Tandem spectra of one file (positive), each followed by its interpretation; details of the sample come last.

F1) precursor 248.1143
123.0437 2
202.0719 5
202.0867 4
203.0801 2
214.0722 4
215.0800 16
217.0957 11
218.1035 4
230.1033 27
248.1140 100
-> Peaks explained: 230.1033 C11H12N5O+, 218.1035 C10H12N5O+, 214.0722 C10H8N5O+, 202.0719 C9H8N5O+. Ion C11H14N5O2+, likely [M+H]+ of C11H13N5O2; structure open. Estimated probability 0.77. Eluted at 181 s.
Chance of each structure for C11H13N5O2 [M+H]+: 17% CC(CO)c1cn2c3nc[nH]c3c(=O)n(C)c2n1 (in silico); 83% other

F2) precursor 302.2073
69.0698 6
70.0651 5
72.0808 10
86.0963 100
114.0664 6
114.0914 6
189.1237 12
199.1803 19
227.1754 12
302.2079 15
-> Fragment formulas: 227.1754 C12H23N2O2+, 199.1803 C11H23N2O+, 86.0963 C5H12N+. Ion C14H28N3O4+, likely [M+H]+ of C14H27N3O4; structure open. Estimated probability 0.95. Eluted at 203 s.

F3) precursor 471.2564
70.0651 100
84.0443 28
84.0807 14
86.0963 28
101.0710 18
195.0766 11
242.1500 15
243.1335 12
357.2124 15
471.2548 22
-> Ion C20H35N6O7+, likely [M+H]+ of C20H34N6O7; structure open. Estimated probability 0.98. Eluted at 211 s.
Chance of each structure for C20H34N6O7 [M+H]+: 9% CC(C)CC(NC(=O)C(CCC(N)=O)NC(=O)C1CCCN1C(=O)C(N)CC(N)=O)C(=O)O (in silico); 4% CCC(C)C(NC(=O)C(CCC(N)=O)NC(=O)C1CCCN1C(=O)C(N)CC(N)=O)C(=O)O (in silico); 87% other

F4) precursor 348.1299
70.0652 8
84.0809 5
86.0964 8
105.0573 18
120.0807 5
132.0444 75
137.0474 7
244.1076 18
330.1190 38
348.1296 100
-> Composition C15H18N5O5+; not identified further. This ion alone may not settle the call. Estimated probability 0.92. Eluted at 205 s.

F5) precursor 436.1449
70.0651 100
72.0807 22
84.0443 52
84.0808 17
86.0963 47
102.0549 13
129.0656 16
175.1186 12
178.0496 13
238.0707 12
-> Ion C17H26NO12+, likely [M+H]+ of C17H25NO12; structure open. Estimated probability 0.93. Eluted at 209 s.
Chance of each structure for C17H25NO12 [M+H]+: 44% CC(=O)NC1C(O)CC(O)(C(=O)O)OC1C(OC(C)=O)C(COC(C)=O)OC(C)=O; 12% CC(=O)NC1C(OC(C)=O)CC(O)(C(=O)O)OC1C(OC(C)=O)C(O)COC(C)=O; 10% CC(=O)NC1C(OC(C)=O)CC(O)(C(=O)O)OC1C(O)C(COC(C)=O)OC(C)=O; 34% other

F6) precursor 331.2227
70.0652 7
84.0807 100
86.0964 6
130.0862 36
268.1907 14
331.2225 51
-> Fragment formulas: 268.1907 C15H26NO3+, 130.0862 C6H12NO2+, 84.0807 C5H10N+, 70.0652 C4H8N+. Level 3: related to the [M+H]+ ion of Lys-C8:0, CCCCCCCC(=O)NC(CCCCN)C(=O)O, with +C2H2O2 (+58.0055 Da). So [M+H]+ of C16H30N2O5. Treat the relationship as a lead only. Eluted at 198 s.

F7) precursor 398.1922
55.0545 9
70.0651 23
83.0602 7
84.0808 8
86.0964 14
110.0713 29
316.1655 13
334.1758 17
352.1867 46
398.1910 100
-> Fragment formulas: 352.1867 C17H26N3O5+, 334.1758 C17H24N3O4+, 110.0713 C5H8N3+, 70.0651 C4H8N+. Best ion formula, uncertain: C18H28N3O7+. Estimated probability 0.52. Eluted at 215 s.

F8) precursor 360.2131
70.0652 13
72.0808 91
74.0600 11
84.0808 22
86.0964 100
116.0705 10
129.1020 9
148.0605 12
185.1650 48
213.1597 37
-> Fragment formulas: 185.1650 C10H21N2O+, 86.0964 C5H12N+, 72.0808 C4H10N+. Ion C16H30N3O6+, likely [M+H]+ of C16H29N3O6; structure open. Class: Polypeptides. Estimated probability 0.96. Eluted at 182 s.
Chance of each structure for C16H29N3O6 [M+H]+: 48% Ile-Val-Glu, CCC(C)C(N)C(=O)NC(C(=O)NC(CCC(=O)O)C(=O)O)C(C)C; 6% Leu-Val-Glu, CC(C)CC(N)C(=O)NC(C(=O)NC(CCC(=O)O)C(=O)O)C(C)C; 4% Val-Ile-Glu, CCC(C)C(NC(=O)C(N)C(C)C)C(=O)NC(CCC(=O)O)C(=O)O; 42% other

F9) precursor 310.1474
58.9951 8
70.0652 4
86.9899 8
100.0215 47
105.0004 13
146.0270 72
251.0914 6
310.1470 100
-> Assigned ions: 146.0270 C5H8NO2S+, 105.0004 C3H5O2S+, 100.0215 C4H6NS+. Formula only (level 4): C16H23NO3S, [M+H]+. Eluted at 216 s.

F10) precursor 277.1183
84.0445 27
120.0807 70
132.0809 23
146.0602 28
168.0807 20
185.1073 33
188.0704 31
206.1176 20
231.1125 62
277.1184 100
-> Fragment formulas: 231.1125 C13H15N2O2+, 188.0704 C11H10NO2+, 185.1073 C12H13N2+, 146.0602 C9H8NO+, 120.0807 C8H10N+, 84.0445 C4H6NO+. Composition C14H17N2O4+; not identified further. Class: Carboxylic acids and derivatives. Estimated probability 0.99. Eluted at 188 s.

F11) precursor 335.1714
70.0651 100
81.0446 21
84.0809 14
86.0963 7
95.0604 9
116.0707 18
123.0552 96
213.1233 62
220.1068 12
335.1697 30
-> Fragment formulas: 213.1233 C10H17N2O3+, 123.0552 C6H7N2O+, 116.0707 C5H10NO2+, 84.0809 C5H10N+, 81.0446 C4H5N2+, 70.0651 C4H8N+. Ion C16H23N4O4+, likely [M+H]+ of C16H22N4O4; structure open. Class: Carboxylic acids and derivatives. Estimated probability 0.98. Eluted at 182 s.
Chance of each structure for C16H22N4O4 [M+H]+: 22% O=C(O)C1CCCN1C(=O)C1CCCN1C(=O)CCc1cnc[nH]1 (in silico); 78% other

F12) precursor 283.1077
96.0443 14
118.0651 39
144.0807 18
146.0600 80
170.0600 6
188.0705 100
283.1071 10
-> Assigned ions: 188.0705 C11H10NO2+, 146.0600 C9H8NO+. Composition C16H15N2O3+; not identified further. Estimated probability 0.94. Eluted at 218 s.

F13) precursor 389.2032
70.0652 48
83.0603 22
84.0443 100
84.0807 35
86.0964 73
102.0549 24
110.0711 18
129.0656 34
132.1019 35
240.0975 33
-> Ion C16H29N4O7+, likely [M+H]+ of C16H28N4O7; structure open. Class: Carboxylic acids and derivatives. Estimated probability 0.99. Eluted at 184 s.
Chance of each structure for C16H28N4O7 [M+H]+: 34% Gln-Glu-Leu, CC(C)CC(NC(=O)C(CCC(=O)O)NC(=O)C(N)CCC(N)=O)C(=O)O; 9% Gln-Glu-Ile, CCC(C)C(NC(=O)C(CCC(=O)O)NC(=O)C(N)CCC(N)=O)C(=O)O; 8% Glu-Gln-Leu, CC(C)CC(NC(=O)C(CCC(N)=O)NC(=O)C(N)CCC(=O)O)C(=O)O; 49% other

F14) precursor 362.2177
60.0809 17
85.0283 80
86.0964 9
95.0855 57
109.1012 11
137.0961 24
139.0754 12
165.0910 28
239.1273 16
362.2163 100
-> Assigned ions: 165.0910 C10H13O2+, 95.0855 C7H11+, 85.0283 C4H5O2+. [M+H]+ of CAR 10:1;O3, C17H31NO7. Estimated probability 0.98. Eluted at 213 s.

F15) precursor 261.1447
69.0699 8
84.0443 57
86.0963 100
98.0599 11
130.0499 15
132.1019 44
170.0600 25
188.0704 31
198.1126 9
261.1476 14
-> Formula C11H20N2O5, ion [M+H]+. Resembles gamma-Glutamylleucine (CC(C)CC(N=C(O)CCC(N)C(=O)O)C(=O)O) but not peak for peak; possibly an isomer. Belongs to Carboxylic acids and derivatives. Eluted at 209 s.

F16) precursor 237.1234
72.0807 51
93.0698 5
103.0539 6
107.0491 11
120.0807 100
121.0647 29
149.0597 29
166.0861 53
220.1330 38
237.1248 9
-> Ion C12H17N2O3+, likely [M+H]+ of C12H16N2O3; structure open. Class: Carboxylic acids and derivatives. Estimated probability 0.97. Eluted at 179 s.
Chance of each structure for C12H16N2O3 [M+H]+: 16% Ala-phe, CC(N)C(=O)NC(Cc1ccccc1)C(=O)O; 10% beta-Ala-Phe, NCCC(=O)NC(Cc1ccccc1)C(=O)O; 3% 2-[[2-(methylamino)acetyl]amino]-3-phenylpropanoic acid, CNCC(=O)NC(Cc1ccccc1)C(=O)O (in silico); 71% other

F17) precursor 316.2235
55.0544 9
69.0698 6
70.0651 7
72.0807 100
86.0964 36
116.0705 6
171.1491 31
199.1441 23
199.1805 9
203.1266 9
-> Peaks explained: 199.1805 C11H23N2O+, 199.1441 C10H19N2O2+, 171.1491 C9H19N2O+, 86.0964 C5H12N+, 72.0807 C4H10N+, 55.0544 C4H7+. Ion C15H30N3O4+, likely [M+H]+ of C15H29N3O4; structure open. Estimated probability 0.98. Eluted at 213 s.

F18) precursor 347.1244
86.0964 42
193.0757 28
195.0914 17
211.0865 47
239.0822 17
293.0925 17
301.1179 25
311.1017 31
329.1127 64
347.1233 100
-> Ion C17H19N2O6+, likely [M+H]+ of C17H18N2O6; structure open. Estimated probability 0.90. Eluted at 215 s.
Chance of each structure for C17H18N2O6 [M+H]+: 18% O=C(O)c1cc2c([nH]c3ccccc32)c(C(O)CC(O)C(O)CO)n1 (in silico); 82% other

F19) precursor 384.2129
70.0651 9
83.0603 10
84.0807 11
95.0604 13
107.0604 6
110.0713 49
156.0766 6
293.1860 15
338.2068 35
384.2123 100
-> Ion C18H30N3O6+, likely [M+H]+ of C18H29N3O6; structure open. Estimated probability 0.77. Eluted at 211 s.
Chance of each structure for C18H29N3O6 [M+H]+: 12% O=C(O)CCCCCCCCCC(O)C(=O)NC(Cc1cnc[nH]1)C(=O)O (in silico); 3% O=C(CCCCCCCC(=O)OCCCO)NC(Cc1c[nH]cn1)C(=O)O (in silico); 85% other

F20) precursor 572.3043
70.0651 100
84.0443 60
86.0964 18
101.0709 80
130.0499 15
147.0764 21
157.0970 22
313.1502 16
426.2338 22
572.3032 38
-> Peaks explained: 426.2338 C19H32N5O6+, 101.0709 C4H9N2O+, 84.0443 C4H6NO+, 70.0651 C4H8N+. Ion C24H42N7O9+, likely [M+H]+ of C24H41N7O9; structure open. Class: Polypeptides. Estimated probability 0.97. Eluted at 191 s.

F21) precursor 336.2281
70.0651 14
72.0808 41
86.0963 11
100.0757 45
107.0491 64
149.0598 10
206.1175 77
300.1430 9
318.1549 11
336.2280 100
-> Assigned ions: 206.1175 C12H16NO2+, 107.0491 C7H7O+, 100.0757 C5H10NO+, 86.0963 C5H12N+, 72.0808 C4H10N+, 70.0651 C4H8N+. Ion C18H30N3O3+, likely [M+H]+ of C18H29N3O3; structure open. Class: Phenols. Estimated probability 0.93. Eluted at 197 s.
Chance of each structure for C18H29N3O3 [M+H]+: 20% CC(=O)NCCCCNCCCNC(=O)CCc1ccc(O)cc1 (in silico); 3% CC(=O)NCCCNCCCCNC(=O)CCc1ccc(O)cc1 (in silico); 77% other

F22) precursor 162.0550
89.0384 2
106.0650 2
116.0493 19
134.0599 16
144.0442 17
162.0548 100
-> Fragments: 144.0442 C9H6NO+, 134.0599 C8H8NO+, 116.0493 C8H6N+, 89.0384 C7H5+. Composition C9H8NO2+; not identified further. Class: Quinolines and derivatives. Estimated probability 1.00. Eluted at 201 s.

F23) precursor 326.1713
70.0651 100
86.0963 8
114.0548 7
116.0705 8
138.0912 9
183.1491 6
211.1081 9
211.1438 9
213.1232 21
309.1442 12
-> Peaks explained: 309.1442 C15H21N2O5+, 213.1232 C10H17N2O3+, 70.0651 C4H8N+. Ion C15H24N3O5+, likely [M+H]+ of C15H23N3O5; structure open. Estimated probability 0.99. Eluted at 202 s.

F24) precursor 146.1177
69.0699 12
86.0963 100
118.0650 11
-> Peaks explained: 86.0963 C5H12N+, 69.0699 C5H9+. Composition C7H16NO2+; not identified further. Class: Carboxylic acids and derivatives. Possibly formed in the source. Estimated probability 1.00. Eluted at 183 s.

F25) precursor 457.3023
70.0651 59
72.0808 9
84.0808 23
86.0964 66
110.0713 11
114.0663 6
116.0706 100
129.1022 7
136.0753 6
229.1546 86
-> Fragment formulas: 229.1546 C11H21N2O3+, 116.0706 C5H10NO2+, 86.0964 C5H12N+, 70.0651 C4H8N+. Composition C22H41N4O6+; not identified further. Class: Carboxylic acids and derivatives. Estimated probability 0.99. Eluted at 194 s.

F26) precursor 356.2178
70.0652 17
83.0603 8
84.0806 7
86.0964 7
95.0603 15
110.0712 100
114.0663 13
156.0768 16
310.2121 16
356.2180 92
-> Fragments: 310.2121 C16H28N3O3+, 156.0768 C6H10N3O2+, 110.0712 C5H8N3+, 70.0652 C4H8N+. Ion C17H30N3O5+, likely [M+H]+ of C17H29N3O5; structure open. Class: Carboxylic acids and derivatives. Estimated probability 0.86. Eluted at 206 s.

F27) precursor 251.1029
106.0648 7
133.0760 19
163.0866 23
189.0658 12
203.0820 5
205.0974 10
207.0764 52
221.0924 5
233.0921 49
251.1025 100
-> Composition C12H15N2O4+; not identified further. Estimated probability 1.00. Eluted at 198 s.

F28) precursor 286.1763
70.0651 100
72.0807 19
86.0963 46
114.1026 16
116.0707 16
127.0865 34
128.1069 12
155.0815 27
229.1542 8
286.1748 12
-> Assigned ions: 86.0963 C5H12N+, 70.0651 C4H8N+. Ion C13H24N3O4+, likely [M+H]+ of C13H23N3O4; structure open. Estimated probability 0.97. Eluted at 206 s.
Chance of each structure for C13H23N3O4 [M+H]+: 15% Gly-Pro-Ile, CCC(C)C(NC(=O)C1CCCN1C(=O)CN)C(=O)O; 10% Gly-Pro-Leu, CC(C)CC(NC(=O)C1CCCN1C(=O)CN)C(=O)O; 75% other

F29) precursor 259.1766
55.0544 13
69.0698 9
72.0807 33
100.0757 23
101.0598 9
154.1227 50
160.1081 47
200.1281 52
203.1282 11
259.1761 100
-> Main product ions: 200.1281 C10H18NO3+, 160.1081 C6H14N3O2+, 154.1227 C9H16NO+. Ion C11H23N4O3+, likely [M+H]+ of C11H22N4O3; structure open. Class: Carboxylic acids and derivatives. Estimated probability 0.98. Eluted at 182 s.
Chance of each structure for C11H22N4O3 [M+H]+: 18% CC(C)C(NC(=O)CCCCNC(=N)N)C(=O)O (in silico); 4% 5-[5-(diaminomethylideneamino)pentanoylamino]pentanoic acid, NC(N)=NCCCCC(=O)NCCCCC(=O)O; 78% other

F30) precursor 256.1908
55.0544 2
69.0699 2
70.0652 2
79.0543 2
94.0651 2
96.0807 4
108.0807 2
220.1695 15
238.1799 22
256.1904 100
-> Fragment formulas: 238.1799 C14H24NO2+, 220.1695 C14H22NO+, 96.0807 C6H10N+, 69.0699 C5H9+. Composition C14H26NO3+; not identified further. Estimated probability 1.00. Eluted at 213 s.

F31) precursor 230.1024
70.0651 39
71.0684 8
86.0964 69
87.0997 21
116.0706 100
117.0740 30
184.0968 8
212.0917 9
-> Fragments: 116.0706 C5H10NO2+, 86.0964 C5H12N+. Ion C10H16NO5+, likely [M+H]+ of C10H15NO5; structure open. Class: Carboxylic acids and derivatives. Estimated probability 0.99. Eluted at 195 s.
Chance of each structure for C10H15NO5 [M+H]+: 16% 1-(4-carboxybutanoyl)pyrrolidine-2-carboxylic acid, O=C(O)CCCC(=O)N1CCCC1C(=O)O; 16% CC(CC(=O)O)C(=O)N1CCCC1C(=O)O; 16% 1-[(3R)-3-carboxybutanoyl]pyrrolidine-2-carboxylic acid, CC(CC(=O)N1CCCC1C(=O)O)C(=O)O; 52% other

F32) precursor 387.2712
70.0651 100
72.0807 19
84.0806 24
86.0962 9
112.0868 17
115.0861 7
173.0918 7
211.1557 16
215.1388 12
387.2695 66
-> Assigned ions: 215.1388 C10H19N2O3+, 211.1557 C10H19N4O+, 112.0868 C5H10N3+, 84.0806 C5H10N+, 72.0807 C4H10N+, 70.0651 C4H8N+. Ion C17H35N6O4+, likely [M+H]+ of C17H34N6O4; structure open. Class: Polypeptides. Estimated probability 0.99. Eluted at 185 s.

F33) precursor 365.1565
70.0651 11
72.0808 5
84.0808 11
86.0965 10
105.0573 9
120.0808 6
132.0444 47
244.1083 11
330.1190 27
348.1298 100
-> Fragment formulas: 348.1298 C15H18N5O5+, 330.1190 C15H16N5O4+, 132.0444 C8H6NO+. Composition C15H21N6O5+; not identified further. Estimated probability 0.94. Eluted at 206 s.

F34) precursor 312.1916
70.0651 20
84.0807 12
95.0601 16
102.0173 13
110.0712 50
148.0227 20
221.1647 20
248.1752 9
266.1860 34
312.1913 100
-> Fragment formulas: 266.1860 C14H24N3O2+, 221.1647 C13H21N2O+, 110.0712 C5H8N3+, 70.0651 C4H8N+. Ion C15H26N3O4+, likely [M+H]+ of C15H25N3O4; structure open. Class: Carboxylic acids and derivatives. Estimated probability 0.77. Eluted at 210 s.
Chance of each structure for C15H25N3O4 [M+H]+: 8% O=C(CCCCCCCCO)NC(Cc1cnc[nH]1)C(=O)O (in silico); 4% CC1NC(=O)NC1CCCCCC(=O)N1CCCC1C(=O)O (in silico); 88% other

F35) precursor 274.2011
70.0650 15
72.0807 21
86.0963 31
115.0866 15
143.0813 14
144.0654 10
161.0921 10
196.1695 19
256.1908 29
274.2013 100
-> Fragments: 256.1908 C14H26NO3+, 196.1695 C12H22NO+, 144.0654 C6H10NO3+, 86.0963 C5H12N+, 72.0807 C4H10N+, 70.0650 C4H8N+. Ion C14H28NO4+, likely [M+H]+ of C14H27NO4; structure open. Estimated probability 0.85. Eluted at 192 s.

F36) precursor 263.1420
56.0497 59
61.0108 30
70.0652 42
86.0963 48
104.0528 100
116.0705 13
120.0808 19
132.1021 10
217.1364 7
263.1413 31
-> Peaks explained: 104.0528 C4H10NS+, 86.0963 C5H12N+, 56.0497 C3H6N+. Ion C11H23N2O3S+, likely [M+H]+ of C11H22N2O3S; structure open. Class: Carboxylic acids and derivatives. Estimated probability 0.97. Eluted at 209 s.
Chance of each structure for C11H22N2O3S [M+H]+: 42% methionylisoleucine, CCC(C)C(NC(=O)C(N)CCSC)C(=O)O; 58% other

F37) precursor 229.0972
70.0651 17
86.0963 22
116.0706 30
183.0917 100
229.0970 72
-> Assigned ions: 183.0917 C12H11N2+, 70.0651 C4H8N+. Best ion formula, uncertain: C13H13N2O2+. Estimated probability 0.76. Eluted at 218 s.
Chance of each structure for C13H12N2O2 [M+H]+: 32% CC1=NC(C(=O)O)Cc2c1[nH]c1ccccc21; 68% other

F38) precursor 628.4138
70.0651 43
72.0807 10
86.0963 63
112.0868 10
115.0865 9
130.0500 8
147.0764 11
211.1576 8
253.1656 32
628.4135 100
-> Main product ions: 86.0963 C5H12N+, 70.0651 C4H8N+. Ion C28H54N9O7+, likely [M+H]+ of C28H53N9O7; structure open. Class: Polypeptides. Estimated probability 0.97. Eluted at 218 s.
Chance of each structure for C28H53N9O7 [M+H]+: 9% CCC(C)C(N)C(=O)NC(CCCNC(=N)N)C(=O)NC(C(=O)NC(C(=O)NC(CCC(N)=O)C(=O)O)C(C)CC)C(C)C (in silico); 4% CCC(C)C(NC(=O)C(NC(=O)C(CCCN=C(N)N)NC(=O)C(N)CC(C)C)C(C)C)C(=O)NC(CCC(N)=O)C(=O)O; 87% other

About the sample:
Species: Mus musculus
MS platform: Q Exactive
Preparation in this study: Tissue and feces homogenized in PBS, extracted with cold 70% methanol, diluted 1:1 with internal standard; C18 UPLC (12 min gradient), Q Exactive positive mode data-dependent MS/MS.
Genotype: Baat knockout
Material: feces
Extract: 70% methanol
Data set: BAAT knockout mouse metabolome
MassIVE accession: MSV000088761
